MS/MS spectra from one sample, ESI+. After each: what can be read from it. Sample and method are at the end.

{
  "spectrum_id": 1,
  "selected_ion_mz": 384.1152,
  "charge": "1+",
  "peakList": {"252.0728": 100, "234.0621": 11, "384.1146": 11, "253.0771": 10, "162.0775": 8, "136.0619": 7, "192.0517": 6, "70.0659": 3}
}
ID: Neutral formula C14H17N5O8 ([M+H]+); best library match S-N6-succinyladenosine, SMILES O=C(O)CC(Nc1ncnc2c1ncn2C1OC(CO)C(O)C1O)C(=O)O. It comes off at 43 s.
Peaks:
  384.1146: C14H18N5O8+ precursor
  136.0619: C5H6N5+ protonated adenine

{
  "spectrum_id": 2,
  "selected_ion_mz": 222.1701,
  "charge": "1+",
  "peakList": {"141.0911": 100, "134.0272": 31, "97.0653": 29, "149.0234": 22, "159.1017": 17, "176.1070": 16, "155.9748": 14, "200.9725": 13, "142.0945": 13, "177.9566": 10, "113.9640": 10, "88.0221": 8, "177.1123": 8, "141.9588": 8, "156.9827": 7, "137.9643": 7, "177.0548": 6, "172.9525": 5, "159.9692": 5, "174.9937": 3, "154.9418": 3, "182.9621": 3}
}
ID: Likely formula C10H20O4 ([M+NH4]+, ion C10H24NO4+). It comes off at 43 s.
Peaks:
  159.1017: C8H15O3+ (C2H9NO lost)
  141.0911: C8H13O2+ (C2H11NO2 lost)
  97.0653: C6H9O+

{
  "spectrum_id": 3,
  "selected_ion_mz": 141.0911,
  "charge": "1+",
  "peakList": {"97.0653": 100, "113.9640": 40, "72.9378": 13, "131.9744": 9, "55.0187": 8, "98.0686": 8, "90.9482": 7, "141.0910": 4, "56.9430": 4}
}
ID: Composition C8H13O2+; not identified further. It comes off at 42 s.
Peaks:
  141.0910: C8H13O2+ precursor
  97.0653: C6H9O+ (C2H4O lost)
  55.0187: C3H3O+ (C5H10O lost)
Candidates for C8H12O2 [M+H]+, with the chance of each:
  23% ethenyl hex-2-enoate, C=COC(=O)C=CCCC
  7% 6-ethenoxyhex-1-en-3-one, C=COCCCC(=O)C=C
  5% CCCC=CC(=O)CC=O (in silico)
  4% 5-oxooct-6-enal, CC=CC(=O)CCCC=O
  4% ethenyl 4-methylpent-2-enoate, C=COC(=O)C=CC(C)C
  57% other

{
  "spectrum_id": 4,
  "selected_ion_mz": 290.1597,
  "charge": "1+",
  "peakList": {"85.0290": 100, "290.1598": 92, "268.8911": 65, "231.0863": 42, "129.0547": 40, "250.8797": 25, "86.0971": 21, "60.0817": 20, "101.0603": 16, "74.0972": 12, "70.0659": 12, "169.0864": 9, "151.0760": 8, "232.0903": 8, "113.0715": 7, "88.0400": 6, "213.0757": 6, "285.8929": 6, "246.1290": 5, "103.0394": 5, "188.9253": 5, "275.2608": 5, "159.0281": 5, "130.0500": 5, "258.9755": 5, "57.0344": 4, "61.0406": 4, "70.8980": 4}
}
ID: Lipid: CAR 6:1;O2 (C13H23NO6, [M+H]+). The places of the oxygens and of any double bond are not determined. It comes off at 37 s.
Peaks:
  290.1598: C13H24NO6+ precursor
  231.0863: C10H15O6+ (C3H9N lost)
  213.0757: C10H13O5+ (C3H11NO lost)
  169.0864: C9H13O3+
  151.0760: C9H11O2+
  130.0500: C5H8NO3+
  129.0547: C6H9O3+
  103.0394: C4H7O3+
  101.0603: C5H9O2+
  88.0400: C3H6NO2+
  86.0971: C5H12N+
  85.0290: C4H5O2+
  74.0972: C4H12N+
  70.0659: C4H8N+
  60.0817: C3H10N+
  57.0344: C3H5O+

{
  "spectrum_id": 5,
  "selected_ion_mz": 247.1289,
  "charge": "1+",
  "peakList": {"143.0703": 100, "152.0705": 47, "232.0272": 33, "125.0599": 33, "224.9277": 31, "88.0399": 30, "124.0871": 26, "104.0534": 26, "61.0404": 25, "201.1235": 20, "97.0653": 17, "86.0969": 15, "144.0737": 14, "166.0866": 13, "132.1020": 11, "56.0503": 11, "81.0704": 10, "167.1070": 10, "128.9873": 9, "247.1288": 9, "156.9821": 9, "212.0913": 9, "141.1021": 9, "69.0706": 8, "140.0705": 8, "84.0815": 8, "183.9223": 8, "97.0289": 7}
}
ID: Likely formula C10H18N2O5 ([M+H]+, ion C10H19N2O5+). Likely class: Carboxylic acids and derivatives. It comes off at 38 s.
Peaks:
  247.1288: C10H19N2O5+ precursor
  201.1235: C9H17N2O3+ (CH2O2 lost)
  166.0866: C9H12NO2+ (CH7NO3 lost)
  152.0705: C8H10NO2+ (C2H9NO3 lost)
  143.0703: C7H11O3+
  141.1021: C7H13N2O+
  140.0705: C7H10NO2+
  132.1020: C6H14NO2+
  125.0599: C7H9O2+
  97.0653: C6H9O+
  97.0289: C5H5O2+
  88.0399: C3H6NO2+
  86.0969: C5H12N+
  84.0815: C5H10N+
  81.0704: C6H9+
  69.0706: C5H9+
  56.0503: C3H6N+

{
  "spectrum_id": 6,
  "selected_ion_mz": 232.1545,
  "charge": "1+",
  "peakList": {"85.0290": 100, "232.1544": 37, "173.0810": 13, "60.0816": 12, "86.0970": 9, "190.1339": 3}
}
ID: Level 3: CAR 4:0 | C11H21NO4 | [M+H]+. It comes off at 43 s.
Peaks:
  232.1544: C11H22NO4+ precursor
  173.0810: C8H13O4+ (C3H9N lost)
  86.0970: C5H12N+
  85.0290: C4H5O2+
  60.0816: C3H10N+

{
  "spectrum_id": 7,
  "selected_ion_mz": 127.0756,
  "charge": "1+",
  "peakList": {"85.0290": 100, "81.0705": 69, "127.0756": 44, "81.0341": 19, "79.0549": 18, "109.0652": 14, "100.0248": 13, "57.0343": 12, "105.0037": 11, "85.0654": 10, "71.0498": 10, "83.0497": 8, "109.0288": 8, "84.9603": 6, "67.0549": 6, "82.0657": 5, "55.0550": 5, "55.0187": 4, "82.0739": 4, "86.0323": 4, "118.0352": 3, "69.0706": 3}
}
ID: Composition C7H11O2+; not identified further. It comes off at 38 s.
Peaks:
  127.0756: C7H11O2+ precursor
  109.0652: C7H9O+ (H2O lost)
  85.0654: C5H9O+ (C2H2O lost)
  85.0290: C4H5O2+ (C3H6 lost)
  83.0497: C5H7O+ (C2H4O lost)
  81.0705: C6H9+ (CH2O2 lost)
  81.0341: C5H5O+ (C2H6O lost)
  79.0549: C6H7+ (CH4O2 lost)
  71.0498: C4H7O+ (C3H4O lost)
  67.0549: C5H7+ (C2H4O2 lost)
  57.0343: C3H5O+ (C4H6O lost)
  55.0550: C4H7+ (C3H4O2 lost)

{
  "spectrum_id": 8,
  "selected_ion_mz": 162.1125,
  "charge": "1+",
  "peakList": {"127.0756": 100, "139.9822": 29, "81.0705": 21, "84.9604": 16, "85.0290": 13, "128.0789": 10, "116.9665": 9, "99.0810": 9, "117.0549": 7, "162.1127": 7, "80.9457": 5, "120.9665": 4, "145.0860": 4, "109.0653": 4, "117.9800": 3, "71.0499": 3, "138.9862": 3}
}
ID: Likely formula C7H12O3 ([M+NH4]+, ion C7H16NO3+). It comes off at 39 s.
Peaks:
  162.1127: C7H16NO3+ precursor
  145.0860: C7H13O3+ (NH3 lost)
  127.0756: C7H11O2+ (H2O + NH3 lost)
  117.0549: C5H9O3+ (C2H7N lost)
  99.0810: C6H11O+ (CH5NO2 lost)
  85.0290: C4H5O2+ (C3H11NO lost)
  81.0705: C6H9+ (CH7NO3 lost)

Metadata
Organism or sample type: Homo sapiens
Mass spectrometer: Q Exactive
Study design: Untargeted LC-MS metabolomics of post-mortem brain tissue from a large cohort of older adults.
Material: brain tissue
Title: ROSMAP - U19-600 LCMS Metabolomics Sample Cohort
Keywords: brain
